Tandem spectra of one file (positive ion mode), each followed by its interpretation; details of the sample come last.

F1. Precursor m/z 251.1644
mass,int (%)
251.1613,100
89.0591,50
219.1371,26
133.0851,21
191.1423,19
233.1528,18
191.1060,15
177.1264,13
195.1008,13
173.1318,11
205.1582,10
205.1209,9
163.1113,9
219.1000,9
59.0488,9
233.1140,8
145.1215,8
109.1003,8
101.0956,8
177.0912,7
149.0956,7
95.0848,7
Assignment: Unknown. RT = 14.3 min

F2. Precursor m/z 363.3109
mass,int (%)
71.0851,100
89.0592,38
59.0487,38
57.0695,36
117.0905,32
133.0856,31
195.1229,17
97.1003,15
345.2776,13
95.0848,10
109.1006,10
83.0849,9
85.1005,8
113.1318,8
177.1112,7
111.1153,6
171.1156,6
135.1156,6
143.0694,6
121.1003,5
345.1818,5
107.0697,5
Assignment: Likely formula C20H42O5 ([M+H]+, ion C20H43O5+). Likely class: Organooxygen compounds. Estimated probability 0.95. RT = 10.1 min.
Annotated peaks: 143.0694 C7H11O3+ | 135.1156 C10H15+ | 121.1003 C9H13+ | 117.0905 C6H13O2+ | 113.1318 C8H17+ | 109.1006 C8H13+ | 107.0697 C4H11O3+ | 97.1003 C7H13+ | 95.0848 C7H11+ | 85.1005 C6H13+ | 83.0849 C6H11+ | 71.0851 C5H11+ | 59.0487 C3H7O+ | 57.0695 C4H9+
Structure candidates for C20H42O5 [M+H]+, most likely first: CCCCC(CC)COCC(C)OCC(C)OCC(C)OCC(C)O: 0.17 | CCCCCCCCOCC(C)OCC(C)OCC(C)OCC(C)O: 0.14 | 3,6,9,12-Tetraoxatetracosan-1-ol, CCCCCCCCCCCCOCCOCCOCCOCCO: 0.07 | 2-[2-[2-(2-octoxypropoxy)propoxy]propoxy]propan-1-ol, CCCCCCCCOC(C)COC(C)COC(C)COC(C)CO: 0.04 | CCCCC(CC)COC(C)COC(C)COC(C)COC(C)CO: 0.03 | none of these: 0.55

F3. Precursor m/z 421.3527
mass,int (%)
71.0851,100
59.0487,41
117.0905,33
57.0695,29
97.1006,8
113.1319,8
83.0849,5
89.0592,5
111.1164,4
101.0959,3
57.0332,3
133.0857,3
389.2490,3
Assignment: Likely formula C23H48O6 ([M+H]+, ion C23H49O6+). Likely class: Organooxygen compounds. Estimated probability 0.98. RT = 10.4 min.
Annotated peaks: 117.0905 C6H13O2+ | 113.1319 C8H17+ | 97.1006 C7H13+ | 83.0849 C6H11+ | 71.0851 C5H11+ | 59.0487 C3H7O+ | 57.0695 C4H9+
Structure candidates for C23H48O6 [M+H]+, most likely first: CCCCCCCCOCC(C)OCC(C)OCC(C)OCC(C)OCC(C)O (in silico): 0.08 | CCCCCCCCOC(C)COC(C)COC(C)COC(C)COC(C)CO: 0.06 | CCCCC(CC)COCC(C)OCC(C)OCC(C)OCC(C)OCC(C)O (in silico): 0.06 | CCCCC(CC)COC(C)COC(C)COC(C)COC(C)COC(C)CO: 0.03 | none of these: 0.77

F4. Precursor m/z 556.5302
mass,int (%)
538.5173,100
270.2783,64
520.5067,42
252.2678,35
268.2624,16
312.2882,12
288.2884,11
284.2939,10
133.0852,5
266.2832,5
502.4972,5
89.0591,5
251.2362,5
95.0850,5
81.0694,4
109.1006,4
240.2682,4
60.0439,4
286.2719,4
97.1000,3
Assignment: Likely formula C34H69NO4 ([M+H]+, ion C34H70NO4+). Likely class: Sphingolipids. Estimated probability 0.97. RT = 13.1 min.
Annotated peaks: 538.5173 C34H68NO3+ (H2O lost) | 520.5067 C34H66NO2+ (2 H2O lost) | 502.4972 C34H64NO+ (3 H2O lost) | 312.2882 C19H38NO2+ | 288.2884 C17H38NO2+ | 284.2939 C18H38NO+ | 270.2783 C17H36NO+ | 268.2624 C17H34NO+ | 266.2832 C18H36N+ | 252.2678 C17H34N+ | 251.2362 C17H31O+ | 240.2682 C16H34N+ | 109.1006 C8H13+ | 95.0850 C7H11+ | 81.0694 C6H9+

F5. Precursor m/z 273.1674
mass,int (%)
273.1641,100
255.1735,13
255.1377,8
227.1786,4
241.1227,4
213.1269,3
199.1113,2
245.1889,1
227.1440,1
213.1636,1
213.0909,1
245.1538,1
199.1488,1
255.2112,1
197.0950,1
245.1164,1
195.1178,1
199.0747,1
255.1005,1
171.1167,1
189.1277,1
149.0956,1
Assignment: Unknown. RT = 14.7 min

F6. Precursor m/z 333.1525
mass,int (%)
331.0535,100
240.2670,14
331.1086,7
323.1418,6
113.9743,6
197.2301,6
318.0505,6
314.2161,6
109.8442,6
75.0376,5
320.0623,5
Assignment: Unassigned. RT = 12.1 min

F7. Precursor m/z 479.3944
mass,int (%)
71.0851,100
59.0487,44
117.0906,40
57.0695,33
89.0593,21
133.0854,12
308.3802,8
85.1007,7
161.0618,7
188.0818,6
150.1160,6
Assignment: Likely formula C26H54O7 ([M+H]+, ion C26H55O7+). Likely class: Organooxygen compounds. Estimated probability 0.94. RT = 10.6 min.
Annotated peaks: 117.0906 C6H13O2+ | 85.1007 C6H13+ | 71.0851 C5H11+ | 59.0487 C3H7O+ | 57.0695 C4H9+
Structure candidates for C26H54O7 [M+H]+, most likely first: CCCCCCCCOCC(C)OCC(C)OCC(C)OCC(C)OCC(C)OCC(C)O (in silico): 0.10 | CCCCC(CC)COCC(C)OCC(C)OCC(C)OCC(C)OCC(C)OCC(C)O (in silico): 0.07 | CCCCCCCCOC(C)COC(C)COC(C)COC(C)COC(C)COC(C)CO: 0.05 | none of these: 0.78

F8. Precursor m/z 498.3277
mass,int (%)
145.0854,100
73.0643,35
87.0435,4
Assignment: Likely formula C23H44O10 ([M+NH4]+, ion C23H48NO10+). Likely class: Carboxylic acids and derivatives. Estimated probability 0.91. RT = 8.8 min.
Annotated peaks: 145.0854 C7H13O3+ | 73.0643 C4H9O+

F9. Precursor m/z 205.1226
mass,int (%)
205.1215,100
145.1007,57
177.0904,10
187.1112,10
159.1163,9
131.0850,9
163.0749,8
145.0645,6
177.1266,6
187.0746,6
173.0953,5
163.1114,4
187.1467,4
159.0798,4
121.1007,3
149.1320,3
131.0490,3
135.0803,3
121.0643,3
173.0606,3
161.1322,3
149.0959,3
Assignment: The ion is C13H17O2+. Estimated probability 1.00. RT = 14.4 min.
Annotated peaks: 205.1215 C13H17O2+ precursor | 187.1112 C13H15O+ (H2O lost) | 177.1266 C12H17O+ (CO lost) | 177.0904 C11H13O2+ (C2H4 lost) | 173.0953 C12H13O+ (CH4O lost) | 163.1114 C11H15O+ (C2H2O lost) | 163.0749 C10H11O2+ (C3H6 lost) | 161.1322 C12H17+ (CO2 lost) | 159.1163 C12H15+ (CH2O2 lost) | 159.0798 C11H11O+ (C2H6O lost) | 149.1320 C11H17+ (C2O2 lost) | 149.0959 C10H13O+ (C3H4O lost) | 145.1007 C11H13+ (C2H4O2 lost) | 145.0645 C10H9O+ (C3H8O lost) | 135.0803 C9H11O+ (C4H6O lost) | 131.0850 C10H11+ (C3H6O2 lost) | 131.0490 C9H7O+ (C4H10O lost) | 121.1007 C9H13+ (C4H4O2 lost) | 121.0643 C8H9O+ (C5H8O lost)

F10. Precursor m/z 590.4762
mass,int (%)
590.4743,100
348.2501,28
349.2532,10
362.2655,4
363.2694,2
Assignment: Likely formula C34H65NO5 ([M+Na]+, ion C34H65NNaO5+). Likely class: Carboxylic acids and derivatives. Estimated probability 0.99. RT = 13.7 min.
Annotated peaks: 590.4743 C34H65NNaO5+ precursor | 362.2655 C20H37NNaO3+ | 348.2501 C19H35NNaO3+
Structure candidates for C34H65NO5 [M+Na]+, most likely first: CC(C)CCCCCCCCCCCC(=O)OC(CCCCCCCCCCCC(C)C)CC(=O)NCC(=O)O: 0.30 | NAGly 15:0/17:0, CCCCCCCCCCCCCCC(=O)OC(CCCCCCCC)CCCCCCCC(=O)NCC(=O)O: 0.19 | CCCCCCCCCCCCCCC(CC(=O)NCC(=O)O)OC(=O)CCCCCCCCCCCC(C)C: 0.06 | none of these: 0.45

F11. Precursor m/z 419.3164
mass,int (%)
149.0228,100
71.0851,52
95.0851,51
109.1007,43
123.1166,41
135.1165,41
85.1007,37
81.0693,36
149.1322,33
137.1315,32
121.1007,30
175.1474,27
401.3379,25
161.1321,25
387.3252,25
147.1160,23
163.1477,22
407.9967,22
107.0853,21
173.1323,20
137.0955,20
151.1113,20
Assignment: Likely formula C26H42O4 ([M+H]+, ion C26H43O4+). Likely class: Benzene and substituted derivatives. Estimated probability 0.93. RT = 11.6 min.
Annotated peaks: 175.1474 C13H19+ | 173.1323 C13H17+ | 163.1477 C12H19+ | 161.1321 C12H17+ | 151.1113 C10H15O+ | 149.1322 C11H17+ | 149.0228 C8H5O3+ | 147.1160 C11H15+ | 137.1315 C10H17+ | 137.0955 C9H13O+ | 135.1165 C10H15+ | 123.1166 C9H15+ | 121.1007 C9H13+ | 109.1007 C8H13+ | 107.0853 C8H11+ | 95.0851 C7H11+ | 85.1007 C6H13+ | 81.0693 C6H9+ | 71.0851 C5H11+
Structure candidates for C26H42O4 [M+H]+, most likely first: Diisononyl phthalate, CC(C)CCCCCCOC(=O)c1ccccc1C(=O)OCCCCCCC(C)C: 0.08 | Maxacalcitol, C=C1C(=CC=C2CCCC3(C)C2CCC3C(C)OCCC(C)(C)O)CC(O)CC1O: 0.04 | none of these: 0.88

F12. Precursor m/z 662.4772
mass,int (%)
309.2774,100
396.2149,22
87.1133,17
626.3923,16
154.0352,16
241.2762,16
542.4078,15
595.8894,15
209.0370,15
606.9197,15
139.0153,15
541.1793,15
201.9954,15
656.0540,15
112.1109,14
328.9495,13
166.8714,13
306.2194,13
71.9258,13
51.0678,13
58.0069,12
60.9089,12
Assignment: No confident match or formula. RT = 12.2 min

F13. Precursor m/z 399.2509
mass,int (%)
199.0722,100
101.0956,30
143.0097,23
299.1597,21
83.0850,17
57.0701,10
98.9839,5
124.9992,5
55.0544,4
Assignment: Level 2: Tri(butoxyethyl)phosphate | C18H39O7P | [M+H]+ | CCCCOCCOP(=O)(OCCOCCCC)OCCOCCCC Regioisomers cannot be ruled out by MS2. (Organic acids and derivatives / Organic phosphoric acids and derivatives). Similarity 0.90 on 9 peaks. RT = 9.5 min.
Annotated peaks: 299.1597 C12H28O6P+ | 199.0722 C6H16O5P+ | 143.0097 C2H8O5P+ | 124.9992 C2H6O4P+ | 101.0956 C6H13O+ | 98.9839 H4O4P+ | 83.0850 C6H11+ | 57.0701 C4H9+

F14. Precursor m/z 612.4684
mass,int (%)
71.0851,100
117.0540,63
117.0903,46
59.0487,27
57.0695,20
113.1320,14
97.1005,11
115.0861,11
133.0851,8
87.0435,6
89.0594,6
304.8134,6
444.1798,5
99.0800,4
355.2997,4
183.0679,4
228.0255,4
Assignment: Likely formula C31H62O10 ([M+NH4]+, ion C31H66NO10+). Estimated probability 0.91. RT = 10.8 min.
Annotated peaks: 133.0851 C6H13O3+ | 117.0903 C6H13O2+ | 117.0540 C5H9O3+ | 113.1320 C8H17+ | 97.1005 C7H13+ | 89.0594 C4H9O2+ | 87.0435 C4H7O2+ | 71.0851 C5H11+ | 59.0487 C3H7O+ | 57.0695 C4H9+

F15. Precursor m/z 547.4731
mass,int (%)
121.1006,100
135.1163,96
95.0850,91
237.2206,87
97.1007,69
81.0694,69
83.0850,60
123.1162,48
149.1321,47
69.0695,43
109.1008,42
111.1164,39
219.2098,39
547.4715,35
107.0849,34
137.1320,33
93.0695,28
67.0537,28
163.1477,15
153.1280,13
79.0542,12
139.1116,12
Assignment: The ion is C35H63O4+. Likely class: Glycerolipids. Estimated probability 0.99. RT = 11.6 min.
Annotated peaks: 547.4715 C35H63O4+ precursor | 237.2206 C16H29O+ | 219.2098 C16H27+ | 163.1477 C12H19+ | 149.1321 C11H17+ | 139.1116 C9H15O+ | 137.1320 C10H17+ | 135.1163 C10H15+ | 123.1162 C9H15+ | 121.1006 C9H13+ | 111.1164 C8H15+ | 109.1008 C8H13+ | 107.0849 C8H11+ | 97.1007 C7H13+ | 95.0850 C7H11+ | 93.0695 C7H9+ | 83.0850 C6H11+ | 81.0694 C6H9+ | 79.0542 C6H7+ | 69.0695 C5H9+ | 67.0537 C5H7+

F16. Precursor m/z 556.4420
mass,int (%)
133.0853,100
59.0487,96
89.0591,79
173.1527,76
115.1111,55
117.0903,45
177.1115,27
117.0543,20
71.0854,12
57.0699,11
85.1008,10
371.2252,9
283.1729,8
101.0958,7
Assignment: Likely formula C28H58O9 ([M+NH4]+, ion C28H62NO9+). Likely class: Organooxygen compounds. Estimated probability 0.95. RT = 9.8 min.
Annotated peaks: 371.2252 C16H35O9+ | 177.1115 C8H17O4+ | 173.1527 C10H21O2+ | 133.0853 C6H13O3+ | 117.0903 C6H13O2+ | 117.0543 C5H9O3+ | 115.1111 C7H15O+ | 101.0958 C6H13O+ | 89.0591 C4H9O2+ | 85.1008 C6H13+ | 71.0854 C5H11+ | 59.0487 C3H7O+ | 57.0699 C4H9+
Structure candidates for C28H58O9 [M+NH4]+, most likely first: CCCCOCC(C)OCC(C)OCC(C)OCC(C)OCC(C)OCC(C)OCC(C)OCC(C)O: 0.49 | CCCCOC(C)COC(C)COC(C)COC(C)COC(C)COC(C)COC(C)COC(C)CO: 0.08 | none of these: 0.43

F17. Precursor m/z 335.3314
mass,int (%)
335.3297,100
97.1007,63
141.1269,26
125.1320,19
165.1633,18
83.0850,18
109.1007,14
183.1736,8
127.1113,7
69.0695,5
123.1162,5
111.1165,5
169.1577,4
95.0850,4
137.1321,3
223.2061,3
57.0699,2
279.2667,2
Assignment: The ion is C23H43O+. Estimated probability 0.91. RT = 11.7 min.
Annotated peaks: 335.3297 C23H43O+ precursor | 183.1736 C12H23O+ | 169.1577 C11H21O+ | 165.1633 C12H21+ | 141.1269 C9H17O+ | 137.1321 C10H17+ | 127.1113 C8H15O+ | 125.1320 C9H17+ | 123.1162 C9H15+ | 111.1165 C8H15+ | 109.1007 C8H13+ | 97.1007 C7H13+ | 95.0850 C7H11+ | 83.0850 C6H11+ | 69.0695 C5H9+

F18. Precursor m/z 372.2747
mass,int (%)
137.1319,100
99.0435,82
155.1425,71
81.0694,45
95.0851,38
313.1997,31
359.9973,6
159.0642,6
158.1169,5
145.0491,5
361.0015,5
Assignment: The ion is C20H38NO5+. Estimated probability 0.99. RT = 8.1 min.
Annotated peaks: 313.1997 C17H29O5+ (C3H9N lost) | 159.0642 C7H11O4+ | 158.1169 C8H16NO2+ | 155.1425 C10H19O+ | 145.0491 C6H9O4+ | 137.1319 C10H17+ | 99.0435 C5H7O2+ | 95.0851 C7H11+ | 81.0694 C6H9+

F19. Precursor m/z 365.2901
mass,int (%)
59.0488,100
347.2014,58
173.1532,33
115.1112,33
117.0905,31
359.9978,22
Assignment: Likely formula C19H40O6 ([M+H]+, ion C19H41O6+). Likely class: Organooxygen compounds. Estimated probability 0.93. RT = 8.7 min.
Annotated peaks: 173.1532 C10H21O2+ | 117.0905 C6H13O2+ | 115.1112 C7H15O+ | 59.0488 C3H7O+
Structure candidates for C19H40O6 [M+H]+, most likely first: 5,8,11,14-tetramethyl-4,7,10,13,16-pentaoxaicosan-2-ol, CCCCOCC(C)OCC(C)OCC(C)OCC(C)OCC(C)O: 0.07 | CCCCOC(C)COC(C)COC(C)COC(C)COC(C)CO: 0.06 | none of these: 0.87

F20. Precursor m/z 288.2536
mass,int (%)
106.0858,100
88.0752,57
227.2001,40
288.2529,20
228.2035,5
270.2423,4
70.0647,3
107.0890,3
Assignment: [M+H]+, C16H33NO3, OCCN(CCO)C(=O)CCCCCCCCCCC, Lauryl diethanolamide [level 2] Branching and double-bond position are not determined by this spectrum. Belongs to Lipids and lipid-like molecules / Fatty Acyls. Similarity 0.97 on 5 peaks. RT = 8.6 min.
Annotated peaks: 288.2529 C16H34NO3+ precursor | 270.2423 C16H32NO2+ (H2O lost) | 227.2001 C14H27O2+ (C2H7NO lost) | 106.0858 C4H12NO2+ | 88.0752 C4H10NO+ | 70.0647 C4H8N+

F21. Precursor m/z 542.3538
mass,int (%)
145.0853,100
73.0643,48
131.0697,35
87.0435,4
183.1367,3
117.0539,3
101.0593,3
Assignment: Likely formula C25H48O11 ([M+NH4]+, ion C25H52NO11+). Estimated probability 0.94. RT = 8.8 min.
Annotated peaks: 145.0853 C7H13O3+ | 131.0697 C6H11O3+ | 87.0435 C4H7O2+ | 73.0643 C4H9O+

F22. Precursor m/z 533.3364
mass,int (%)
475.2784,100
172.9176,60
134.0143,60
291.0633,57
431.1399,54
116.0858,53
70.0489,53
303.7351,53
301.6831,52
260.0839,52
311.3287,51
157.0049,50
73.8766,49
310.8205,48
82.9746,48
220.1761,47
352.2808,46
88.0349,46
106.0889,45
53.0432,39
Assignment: Unknown. RT = 8.0 min

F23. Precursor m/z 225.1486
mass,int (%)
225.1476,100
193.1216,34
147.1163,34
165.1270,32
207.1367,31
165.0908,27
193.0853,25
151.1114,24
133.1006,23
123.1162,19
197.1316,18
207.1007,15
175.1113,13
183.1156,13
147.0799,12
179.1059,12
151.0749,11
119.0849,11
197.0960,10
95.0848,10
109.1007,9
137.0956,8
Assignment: The ion is C13H21O3+. Estimated probability 1.00. RT = 14.6 min.
Annotated peaks: 225.1476 C13H21O3+ precursor | 207.1367 C13H19O2+ (H2O lost) | 193.1216 C12H17O2+ (CH4O lost) | 179.1059 C11H15O2+ (C2H6O lost) | 175.1113 C12H15O+ (CH6O2 lost) | 165.1270 C11H17O+ (C2H4O2 lost) | 165.0908 C10H13O2+ (C3H8O lost) | 151.1114 C10H15O+ (C3H6O2 lost) | 151.0749 C9H11O2+ (C4H10O lost) | 147.1163 C11H15+ (C2H6O3 lost) | 147.0799 C10H11O+ (C3H10O2 lost) | 137.0956 C9H13O+ (C4H8O2 lost) | 133.1006 C10H13+ (C3H8O3 lost) | 123.1162 C9H15+ | 119.0849 C9H11+ | 109.1007 C8H13+ | 95.0848 C7H11+

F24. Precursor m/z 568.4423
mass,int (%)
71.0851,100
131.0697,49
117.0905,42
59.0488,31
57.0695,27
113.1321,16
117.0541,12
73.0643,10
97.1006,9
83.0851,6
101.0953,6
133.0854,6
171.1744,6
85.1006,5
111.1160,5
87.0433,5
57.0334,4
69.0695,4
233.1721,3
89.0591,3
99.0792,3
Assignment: Likely formula C29H58O9 ([M+NH4]+, ion C29H62NO9+). Likely class: Organooxygen compounds. Estimated probability 0.98. RT = 10.8 min.
Annotated peaks: 171.1744 C11H23O+ | 133.0854 C6H13O3+ | 131.0697 C6H11O3+ | 117.0905 C6H13O2+ | 117.0541 C5H9O3+ | 113.1321 C8H17+ | 111.1160 C8H15+ | 101.0953 C6H13O+ | 97.1006 C7H13+ | 87.0433 C4H7O2+ | 85.1006 C6H13+ | 83.0851 C6H11+ | 73.0643 C4H9O+ | 71.0851 C5H11+ | 69.0695 C5H9+ | 59.0488 C3H7O+ | 57.0695 C4H9+ | 57.0334 C3H5O+

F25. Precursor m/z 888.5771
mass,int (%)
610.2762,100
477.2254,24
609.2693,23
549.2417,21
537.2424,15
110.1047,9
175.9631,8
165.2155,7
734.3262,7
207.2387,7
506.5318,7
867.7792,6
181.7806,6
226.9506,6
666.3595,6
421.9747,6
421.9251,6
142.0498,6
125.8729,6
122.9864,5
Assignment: Unknown. RT = 11.3 min

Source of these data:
Source given for the study: environmental samples
Acquired on: LTQ Orbitrap Elite
Study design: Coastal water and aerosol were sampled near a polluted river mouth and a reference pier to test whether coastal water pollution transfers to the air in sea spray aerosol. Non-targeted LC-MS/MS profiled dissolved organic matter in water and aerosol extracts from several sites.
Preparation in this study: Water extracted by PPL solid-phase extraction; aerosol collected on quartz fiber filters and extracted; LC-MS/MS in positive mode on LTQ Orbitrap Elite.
Sample: extract: PPL solid-phase extraction; site: Tijuana River; setting: river water (Tijuana River); method: LC-MS/MS positive mode, LTQ Orbitrap Elite; latitude and longitude as deposited: 32.55 N, 117.08 W; material: seawater or river water
Dataset: IB2020 Ocean-Air transport Non-targted MS/MS pos mode (partial)
Keywords: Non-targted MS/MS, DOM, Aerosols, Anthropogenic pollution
